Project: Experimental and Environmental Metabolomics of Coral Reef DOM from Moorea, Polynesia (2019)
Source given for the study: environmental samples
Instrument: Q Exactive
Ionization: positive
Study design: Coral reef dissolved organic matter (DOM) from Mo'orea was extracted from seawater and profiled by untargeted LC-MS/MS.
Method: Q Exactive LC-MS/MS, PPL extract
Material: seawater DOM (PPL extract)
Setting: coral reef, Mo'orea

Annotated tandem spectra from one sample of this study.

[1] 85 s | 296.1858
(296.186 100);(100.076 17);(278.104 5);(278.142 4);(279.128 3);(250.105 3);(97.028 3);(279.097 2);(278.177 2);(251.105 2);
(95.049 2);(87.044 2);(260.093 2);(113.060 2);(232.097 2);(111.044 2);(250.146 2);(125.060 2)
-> Ion formula C16H26NO4+; adduct and structure open.
Fragment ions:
  87.044 = C4H7O2+
  95.049 = C6H7O+
  97.028 = C5H5O2+
  100.076 = C5H10NO+
  111.044 = C6H7O2+
  113.060 = C6H9O2+
  125.060 = C7H9O2+
  296.186 = C16H26NO4+ (precursor)

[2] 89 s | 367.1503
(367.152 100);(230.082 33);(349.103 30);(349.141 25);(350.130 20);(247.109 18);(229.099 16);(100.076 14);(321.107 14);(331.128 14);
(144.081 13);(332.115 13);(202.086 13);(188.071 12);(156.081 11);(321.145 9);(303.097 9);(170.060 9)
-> C17H23N2O7+; most likely C17H22N2O7 as [M+H]+. No structure assigned.
Fragment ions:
  100.076 = C5H10NO+
  144.081 = C10H10N+
  156.081 = C11H10N+
  170.060 = C11H8NO+
  188.071 = C11H10NO2+
  202.086 = C12H12NO2+
  230.082 = C13H12NO3+
  247.109 = C13H15N2O3+
  303.097 = C15H15N2O5+
  321.145 = C16H21N2O5+
  331.128 = C17H19N2O5+
  349.141 = C17H21N2O6+
  367.152 = C17H23N2O7+ (precursor)

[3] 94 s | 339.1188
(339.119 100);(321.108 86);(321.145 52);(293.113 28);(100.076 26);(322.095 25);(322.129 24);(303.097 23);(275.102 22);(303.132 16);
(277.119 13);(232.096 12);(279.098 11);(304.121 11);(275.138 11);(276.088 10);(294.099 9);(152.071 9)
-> Ion formula C15H19N2O7+; adduct and structure open.
Fragment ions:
  100.076 = C5H10NO+
  152.071 = C8H10NO2+
  232.096 = C13H14NO3+
  275.102 = C14H15N2O4+
  276.088 = C14H14NO5+
  277.119 = C14H17N2O4+
  279.098 = C13H15N2O5+
  293.113 = C14H17N2O5+
  321.108 = C15H17N2O6+
  339.119 = C15H19N2O7+ (precursor)

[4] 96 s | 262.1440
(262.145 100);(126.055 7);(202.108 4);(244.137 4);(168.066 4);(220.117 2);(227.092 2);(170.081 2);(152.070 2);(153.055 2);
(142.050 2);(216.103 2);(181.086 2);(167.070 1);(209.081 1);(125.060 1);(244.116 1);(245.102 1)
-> Ion formula C15H20NO3+; adduct and structure open.
Fragment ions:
  125.060 = C7H9O2+
  126.055 = C6H8NO2+
  142.050 = C6H8NO3+
  152.070 = C8H10NO2+
  153.055 = C8H9O3+
  167.070 = C9H11O3+
  168.066 = C8H10NO3+
  170.081 = C8H12NO3+
  181.086 = C10H13O3+
  216.103 = C13H14NO2+
  262.145 = C15H20NO3+ (precursor)

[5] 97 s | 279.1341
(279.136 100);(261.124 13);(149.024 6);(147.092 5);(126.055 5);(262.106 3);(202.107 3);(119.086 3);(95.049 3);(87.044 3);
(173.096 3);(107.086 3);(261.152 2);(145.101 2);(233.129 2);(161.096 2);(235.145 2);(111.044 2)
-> Best ion formula, uncertain: C14H19N2O4+.
Fragment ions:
  87.044 = C4H7O2+
  95.049 = C6H7O+
  107.086 = C8H11+
  111.044 = C6H7O2+
  119.086 = C9H11+
  126.055 = C6H8NO2+
  145.101 = C11H13+
  147.092 = C9H11N2+
  149.024 = C8H5O3+
  161.096 = C11H13O+
  173.096 = C12H13O+
  202.107 = C9H16NO4+
  233.129 = C13H17N2O2+
  235.145 = C13H19N2O2+
  261.124 = C14H17N2O3+
  279.136 = C14H19N2O4+ (precursor)

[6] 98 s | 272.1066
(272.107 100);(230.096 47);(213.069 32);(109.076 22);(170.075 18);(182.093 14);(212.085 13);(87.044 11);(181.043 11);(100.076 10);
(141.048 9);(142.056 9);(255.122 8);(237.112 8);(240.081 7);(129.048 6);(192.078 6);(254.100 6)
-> C11H18N3O3S+; most likely C11H17N3O3S as [M+H]+. No structure assigned. Likely class: Carboxylic acids and derivatives.
Fragment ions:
  87.044 = C4H7O2+
  100.076 = C5H10NO+
  109.076 = C6H9N2+
  129.048 = C5H9N2S+
  141.048 = C6H9N2S+
  170.075 = C7H12N3S+
  181.043 = C8H9N2OS+
  182.093 = C8H12N3O2+
  212.085 = C9H14N3OS+
  213.069 = C9H13N2O2S+
  230.096 = C9H16N3O2S+
  240.081 = C10H14N3O2S+
  272.107 = C11H18N3O3S+ (precursor)
Chance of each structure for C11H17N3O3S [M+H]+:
  COC(=O)C(Cc1c(SC)ncn1C)NC(C)=O (in silico): 0.11
  not listed: 0.89

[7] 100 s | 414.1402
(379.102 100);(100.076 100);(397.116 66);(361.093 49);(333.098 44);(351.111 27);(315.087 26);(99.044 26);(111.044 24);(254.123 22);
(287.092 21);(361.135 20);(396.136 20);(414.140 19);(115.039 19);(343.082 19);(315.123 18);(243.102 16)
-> Ion formula C18H24NO10+; adduct and structure open.
Fragment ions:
  99.044 = C5H7O2+
  111.044 = C6H7O2+
  115.039 = C5H7O3+
  243.102 = C15H15O3+
  287.092 = C16H15O5+
  315.087 = C17H15O6+
  333.098 = C17H17O7+
  343.082 = C18H15O7+
  361.093 = C18H17O8+
  379.102 = C18H19O9+
  414.140 = C18H24NO10+ (precursor)

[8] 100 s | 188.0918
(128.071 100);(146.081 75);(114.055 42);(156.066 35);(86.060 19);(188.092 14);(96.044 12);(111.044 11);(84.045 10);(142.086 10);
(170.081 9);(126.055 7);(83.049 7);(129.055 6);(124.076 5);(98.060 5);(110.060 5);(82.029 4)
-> Ion formula C8H14NO4+; adduct and structure open. Likely class: Organooxygen compounds.
Fragment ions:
  82.029 = C4H4NO+
  83.049 = C5H7O+
  84.045 = C4H6NO+
  86.060 = C4H8NO+
  96.044 = C5H6NO+
  98.060 = C5H8NO+
  110.060 = C6H8NO+
  111.044 = C6H7O2+
  114.055 = C5H8NO2+
  124.076 = C7H10NO+
  126.055 = C6H8NO2+
  128.071 = C6H10NO2+
  129.055 = C6H9O3+
  142.086 = C7H12NO2+
  146.081 = C6H12NO3+
  156.066 = C7H10NO3+
  170.081 = C8H12NO3+
  188.092 = C8H14NO4+ (precursor)
